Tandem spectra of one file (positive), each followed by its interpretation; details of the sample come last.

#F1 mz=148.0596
Large [15-100%]: 84.043 [C4H6NO+ (CH2O2 + H2O lost)], 84.080
Small [0-15%]: 68.982, 72.080, 85.027 [C4H5O2+ (CH5NO2 lost)], 85.047, 87.042 [C4H7O2+ (CH3NO2 lost)], 102.054 [C4H8NO2+ (CH2O2 lost)], 110.007, 146.117
The ion is C5H10NO4+. Likely class: Carboxylic acids and derivatives. May be an in-source fragment. RT = 16 s

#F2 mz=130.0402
Large [15-100%]: 85.019 [C3H2FN2+ (CH3NO lost)], 112.029 [C4H3FN3+ (H2O lost)], 113.014 [C4H2FN2O+ (NH3 lost)], 130.040 [precursor]
Small [0-15%]: 87.034 [C3H4FN2+ (HNCO lost)], 114.016
Putatively 5-Fluorocytosine (C4H4FN3O, [M+H]+): Nc1[nH]c(=O)ncc1F. Class: Organoheterocyclic compounds > Diazines. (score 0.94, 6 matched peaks). RT = 35 s

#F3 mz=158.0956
Large [15-100%]: 115.053 [C9H7+ (C2H5N lost)], 143.072, 158.095 [precursor]
Small [0-15%]: 100.932, 117.057, 130.063 [C9H8N+ (C2H4 lost)], 131.066, 142.065 [C10H8N+ (CH4 lost)], 144.077, 156.082
The ion is C11H12N+. May be an in-source fragment. RT = 98 s

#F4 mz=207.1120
Large [15-100%]: 161.107 [C10H13N2+ (CH2O2 lost)], 162.112, 207.111 [precursor]
Small [0-15%]: 120.083, 135.092 [C8H11N2+ (C3H4O2 lost)], 146.083, 147.089 [C9H11N2+ (C2H4O2 lost)], 159.087
The ion is C11H15N2O2+. RT = 160 s

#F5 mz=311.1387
Large [15-100%]: 107.048 [C7H7O+], 118.064 [C8H8N+ (C10H11NO3 lost)], 144.080 [C10H10N+ (C8H9NO3 lost)], 146.059 [C9H8NO+ (C9H11NO2 lost)], 188.070 [C11H10NO2+ (C7H9NO lost)]
Small [0-15%]: 136.074 [C8H10NO+ (C10H9NO2 lost)], 147.063, 170.058 [C11H8NO+ (C7H11NO2 lost)], 189.072, 211.074 [C14H11O2+ (C4H8N2O lost)]
Ion formula probably C18H19N2O3+. RT = 206 s

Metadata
Sample origin: Homo sapiens
Instrument: maXis
Preparation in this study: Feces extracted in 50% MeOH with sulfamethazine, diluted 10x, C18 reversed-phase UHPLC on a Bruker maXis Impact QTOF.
Treatment: no buffer
Clinical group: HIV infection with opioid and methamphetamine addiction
Extract: 50% methanol
Material: feces
Method: C18 RP-UHPLC, Bruker maXis Impact
Dataset: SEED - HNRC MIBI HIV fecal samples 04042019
Keywords: CMI, SEED, HIV, fecal, Human
